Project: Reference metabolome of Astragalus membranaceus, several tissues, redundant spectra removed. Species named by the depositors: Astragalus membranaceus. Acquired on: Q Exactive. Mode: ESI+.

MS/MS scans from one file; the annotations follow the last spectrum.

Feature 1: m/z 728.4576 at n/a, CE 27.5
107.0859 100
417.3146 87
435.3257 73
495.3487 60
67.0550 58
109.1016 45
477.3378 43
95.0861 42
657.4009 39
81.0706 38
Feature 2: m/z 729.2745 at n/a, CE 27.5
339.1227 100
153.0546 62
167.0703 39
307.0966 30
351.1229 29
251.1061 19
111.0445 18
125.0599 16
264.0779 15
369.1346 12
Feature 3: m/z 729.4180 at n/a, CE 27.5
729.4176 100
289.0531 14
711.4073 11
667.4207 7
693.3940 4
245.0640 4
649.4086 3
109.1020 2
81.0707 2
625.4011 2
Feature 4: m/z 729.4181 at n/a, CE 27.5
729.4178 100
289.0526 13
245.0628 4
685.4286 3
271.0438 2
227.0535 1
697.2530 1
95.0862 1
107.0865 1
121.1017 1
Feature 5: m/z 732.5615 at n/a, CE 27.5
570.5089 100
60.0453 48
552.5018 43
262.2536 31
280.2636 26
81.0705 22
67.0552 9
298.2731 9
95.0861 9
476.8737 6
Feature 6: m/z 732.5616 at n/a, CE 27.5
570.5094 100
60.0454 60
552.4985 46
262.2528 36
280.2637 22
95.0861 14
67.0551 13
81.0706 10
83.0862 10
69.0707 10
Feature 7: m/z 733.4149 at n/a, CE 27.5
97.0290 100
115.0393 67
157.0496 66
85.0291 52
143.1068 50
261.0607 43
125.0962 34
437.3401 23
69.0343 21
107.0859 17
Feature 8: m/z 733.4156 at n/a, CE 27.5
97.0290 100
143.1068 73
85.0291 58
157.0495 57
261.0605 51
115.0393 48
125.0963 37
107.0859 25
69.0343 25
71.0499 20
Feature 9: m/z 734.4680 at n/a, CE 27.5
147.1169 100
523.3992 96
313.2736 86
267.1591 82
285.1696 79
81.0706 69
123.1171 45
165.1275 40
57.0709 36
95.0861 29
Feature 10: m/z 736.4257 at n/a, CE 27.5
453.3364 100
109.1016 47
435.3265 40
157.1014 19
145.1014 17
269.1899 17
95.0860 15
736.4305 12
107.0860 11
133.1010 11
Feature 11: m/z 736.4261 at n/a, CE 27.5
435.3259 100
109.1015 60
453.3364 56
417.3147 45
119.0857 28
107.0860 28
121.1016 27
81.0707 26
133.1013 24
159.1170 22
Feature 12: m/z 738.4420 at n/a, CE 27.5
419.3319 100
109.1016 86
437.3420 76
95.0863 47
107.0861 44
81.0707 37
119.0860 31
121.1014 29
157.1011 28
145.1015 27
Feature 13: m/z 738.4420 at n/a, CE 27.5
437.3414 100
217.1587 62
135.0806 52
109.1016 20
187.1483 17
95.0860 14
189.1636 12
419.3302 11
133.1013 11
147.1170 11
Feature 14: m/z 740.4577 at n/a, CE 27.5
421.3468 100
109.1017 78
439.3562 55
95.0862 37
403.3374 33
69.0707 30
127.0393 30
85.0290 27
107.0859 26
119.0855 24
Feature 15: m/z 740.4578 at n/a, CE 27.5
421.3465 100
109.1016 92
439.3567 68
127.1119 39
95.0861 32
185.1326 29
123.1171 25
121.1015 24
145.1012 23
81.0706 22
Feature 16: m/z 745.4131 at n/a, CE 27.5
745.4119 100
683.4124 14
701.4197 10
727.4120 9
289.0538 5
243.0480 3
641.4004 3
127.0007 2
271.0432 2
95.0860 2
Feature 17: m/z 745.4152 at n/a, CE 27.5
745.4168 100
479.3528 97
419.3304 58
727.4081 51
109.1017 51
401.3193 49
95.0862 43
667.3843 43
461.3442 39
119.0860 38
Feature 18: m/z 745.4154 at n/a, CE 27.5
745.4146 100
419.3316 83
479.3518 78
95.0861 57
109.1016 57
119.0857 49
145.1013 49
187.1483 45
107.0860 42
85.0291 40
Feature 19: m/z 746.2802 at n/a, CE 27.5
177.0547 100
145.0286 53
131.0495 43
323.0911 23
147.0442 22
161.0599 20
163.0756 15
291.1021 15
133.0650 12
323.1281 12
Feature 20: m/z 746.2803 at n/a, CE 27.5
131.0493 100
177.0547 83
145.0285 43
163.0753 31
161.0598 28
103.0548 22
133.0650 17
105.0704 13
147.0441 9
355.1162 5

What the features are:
1 (728.4576): C38H66NO12+; most likely C38H62O12 as [M+NH4]+. No structure assigned. (p = 1.00).
Fragment ions: 657.4009 = C38H57O9+ (H9NO3 lost); 109.1016 = C8H13+; 107.0859 = C8H11+; 95.0861 = C7H11+; 81.0706 = C6H9+; 67.0550 = C5H7+
2 (729.2745): Ion formula C37H45O15+; adduct and structure open.
Fragment ions: 369.1346 = C21H21O6+; 351.1229 = C21H19O5+; 339.1227 = C20H19O5+; 307.0966 = C19H15O4+; 264.0779 = C17H12O3+•; 251.1061 = C17H15O2+; 167.0703 = C9H11O3+; 153.0546 = C8H9O3+; 125.0599 = C7H9O2+; 111.0445 = C6H7O2+
3 (729.4180): C39H62NaO11+; most likely C39H62O11 as [M+Na]+. No structure assigned. (p = 0.95).
Fragment ions: 729.4176 = C39H62NaO11+ precursor; 711.4073 = C39H60NaO10+ (H2O lost); 667.4207 = C38H60NaO8+ (CH2O3 lost); 649.4086 = C38H58NaO7+ (CH4O4 lost); 289.0531 = C9H14NaO9+; 245.0640 = C8H14NaO7+; 109.1020 = C8H13+; 81.0707 = C6H9+
4 (729.4181): C39H62NaO11+; most likely C39H62O11 as [M+Na]+. No structure assigned.
Fragment ions: 729.4178 = C39H62NaO11+ precursor; 685.4286 = C38H62NaO9+ (CO2 lost); 289.0526 = C9H14NaO9+; 271.0438 = C9H12NaO8+; 245.0628 = C8H14NaO7+; 227.0535 = C8H12NaO6+; 121.1017 = C9H13+; 107.0865 = C8H11+; 95.0862 = C7H11+
5 (732.5615): C40H78NO10+; most likely C40H77NO10 as [M+H]+. No structure assigned. Likely class: Sphingolipids.
Fragment ions: 570.5089 = C34H68NO5+; 280.2636 = C18H34NO+; 262.2536 = C18H32N+; 95.0861 = C7H11+; 81.0705 = C6H9+; 67.0552 = C5H7+; 60.0453 = C2H6NO+
6 (732.5616): C40H78NO10+; most likely C40H77NO10 as [M+H]+. No structure assigned. Likely class: Sphingolipids.
Fragment ions: 570.5094 = C34H68NO5+; 552.4985 = C34H66NO4+; 280.2637 = C18H34NO+; 262.2528 = C18H32N+; 95.0861 = C7H11+; 83.0862 = C6H11+; 81.0706 = C6H9+; 69.0707 = C5H9+; 67.0551 = C5H7+; 60.0454 = C2H6NO+
7 (733.4149): Ion formula C40H61O12+; adduct and structure open. Likely class: Steroids and steroid derivatives.
Fragment ions: 261.0607 = C10H13O8+; 157.0496 = C7H9O4+; 143.1068 = C8H15O2+; 125.0962 = C8H13O+; 115.0393 = C5H7O3+; 107.0859 = C8H11+; 97.0290 = C5H5O2+; 85.0291 = C4H5O2+; 69.0343 = C4H5O+
8 (733.4156): Ion formula C40H61O12+; adduct and structure open. Likely class: Steroids and steroid derivatives.
Fragment ions: 261.0605 = C10H13O8+; 157.0495 = C7H9O4+; 143.1068 = C8H15O2+; 125.0963 = C8H13O+; 115.0393 = C5H7O3+; 107.0859 = C8H11+; 97.0290 = C5H5O2+; 85.0291 = C4H5O2+; 71.0499 = C4H7O+; 69.0343 = C4H5O+
9 (734.4680): C37H68NO13+; most likely C37H64O13 as [M+NH4]+. No structure assigned. (p = 0.92).
Candidates for C37H64O13 [M+NH4]+, with the chance of each: CCCCCCCCCCCCCCCC(=O)OCC(COC1OC(C(=O)O)C(O)C(O)C1O)OC(=O)CCCCCCCC(O)C=CC=O (in silico) 0.11; not listed 0.89
Fragment ions: 523.3992 = C31H55O6+; 313.2736 = C19H37O3+; 285.1696 = C15H25O5+; 267.1591 = C15H23O4+; 165.1275 = C11H17O+; 147.1169 = C11H15+; 123.1171 = C9H15+; 95.0861 = C7H11+; 81.0706 = C6H9+; 57.0709 = C4H9+
10 (736.4257): C39H62NO12+; most likely C39H58O12 as [M+NH4]+. No structure assigned.
Fragment ions: 736.4305 = C39H62NO12+ precursor; 453.3364 = C30H45O3+; 435.3265 = C30H43O2+; 269.1899 = C19H25O+; 157.1014 = C12H13+; 145.1014 = C11H13+; 133.1010 = C10H13+; 109.1016 = C8H13+; 107.0860 = C8H11+; 95.0860 = C7H11+
11 (736.4261): C39H62NO12+; most likely C39H58O12 as [M+NH4]+. No structure assigned. (p = 0.96).
Fragment ions: 453.3364 = C30H45O3+; 435.3259 = C30H43O2+; 417.3147 = C30H41O+; 159.1170 = C12H15+; 133.1013 = C10H13+; 121.1016 = C9H13+; 119.0857 = C9H11+; 109.1015 = C8H13+; 107.0860 = C8H11+; 81.0707 = C6H9+
12 (738.4420): C39H64NO12+; most likely C39H60O12 as [M+NH4]+. No structure assigned. Likely class: Steroids and steroid derivatives. (p = 0.97).
Fragment ions: 437.3420 = C30H45O2+; 419.3319 = C30H43O+; 157.1011 = C12H13+; 145.1015 = C11H13+; 121.1014 = C9H13+; 119.0860 = C9H11+; 109.1016 = C8H13+; 107.0861 = C8H11+; 95.0863 = C7H11+; 81.0707 = C6H9+
13 (738.4420): C39H64NO12+; most likely C39H60O12 as [M+NH4]+. No structure assigned. (p = 0.93).
Fragment ions: 437.3414 = C30H45O2+; 419.3302 = C30H43O+; 217.1587 = C15H21O+; 189.1636 = C14H21+; 187.1483 = C14H19+; 147.1170 = C11H15+; 135.0806 = C9H11O+; 133.1013 = C10H13+; 109.1016 = C8H13+; 95.0860 = C7H11+
14 (740.4577): C39H66NO12+; most likely C39H62O12 as [M+NH4]+. No structure assigned. Likely class: Steroids and steroid derivatives. (p = 0.97).
Fragment ions: 439.3562 = C30H47O2+; 421.3468 = C30H45O+; 403.3374 = C30H43+; 127.0393 = C6H7O3+; 119.0855 = C9H11+; 109.1017 = C8H13+; 107.0859 = C8H11+; 95.0862 = C7H11+; 85.0290 = C4H5O2+; 69.0707 = C5H9+
15 (740.4578): C39H66NO12+; most likely C39H62O12 as [M+NH4]+. No structure assigned. Likely class: Steroids and steroid derivatives.
Fragment ions: 439.3567 = C30H47O2+; 421.3465 = C30H45O+; 185.1326 = C14H17+; 145.1012 = C11H13+; 127.1119 = C8H15O+; 123.1171 = C9H15+; 121.1015 = C9H13+; 109.1016 = C8H13+; 95.0861 = C7H11+; 81.0706 = C6H9+
16 (745.4131): Ion formula C39H62NaO12+; adduct and structure open. (p = 0.94).
Fragment ions: 745.4119 = C39H62NaO12+ precursor; 683.4124 = C38H60NaO9+ (CH2O3 lost); 289.0538 = C9H14NaO9+; 271.0432 = C9H12NaO8+; 243.0480 = C8H12NaO7+; 127.0007 = C3H4NaO4+; 95.0860 = C7H11+
17 (745.4152): Ion formula C41H61O12+; adduct and structure open.
Fragment ions: 745.4168 = C41H61O12+ precursor; 727.4081 = C41H59O11+ (H2O lost); 667.3843 = C39H55O9+ (C2H6O3 lost); 479.3528 = C32H47O3+; 419.3304 = C30H43O+; 119.0860 = C9H11+; 109.1017 = C8H13+; 95.0862 = C7H11+
18 (745.4154): Ion formula C41H61O12+; adduct and structure open. (p = 0.93).
Fragment ions: 745.4146 = C41H61O12+ precursor; 479.3518 = C32H47O3+; 419.3316 = C30H43O+; 187.1483 = C14H19+; 145.1013 = C11H13+; 119.0857 = C9H11+; 109.1016 = C8H13+; 107.0860 = C8H11+; 95.0861 = C7H11+; 85.0291 = C4H5O2+
19 (746.2802): C40H44NO13+; most likely C40H40O13 as [M+NH4]+. No structure assigned.
Candidates for C40H40O13 [M+NH4]+, with the chance of each: COc1cc(C=CC(=O)OCC=Cc2ccc(OC(COC(=O)C=Cc3ccc(O)c(OC)c3)C(O)c3ccc(O)c(OC)c3)c(OC)c2)ccc1O (in silico) 0.22; not listed 0.78
Fragment ions: 323.1281 = C20H19O4+; 323.0911 = C19H15O5+; 291.1021 = C19H15O3+; 177.0547 = C10H9O3+; 163.0756 = C10H11O2+; 161.0599 = C10H9O2+; 147.0442 = C9H7O2+; 145.0286 = C9H5O2+; 133.0650 = C9H9O+; 131.0495 = C9H7O+
20 (746.2803): C40H44NO13+; most likely C40H40O13 as [M+NH4]+. No structure assigned. (p = 0.98).
Candidates for C40H40O13 [M+NH4]+, with the chance of each: COc1cc(C=CC(=O)OCC=Cc2ccc(OC(COC(=O)C=Cc3ccc(O)c(OC)c3)C(O)c3ccc(O)c(OC)c3)c(OC)c2)ccc1O (in silico) 0.22; not listed 0.78
Fragment ions: 177.0547 = C10H9O3+; 163.0753 = C10H11O2+; 161.0598 = C10H9O2+; 147.0441 = C9H7O2+; 145.0285 = C9H5O2+; 133.0650 = C9H9O+; 131.0493 = C9H7O+; 105.0704 = C8H9+; 103.0548 = C8H7+
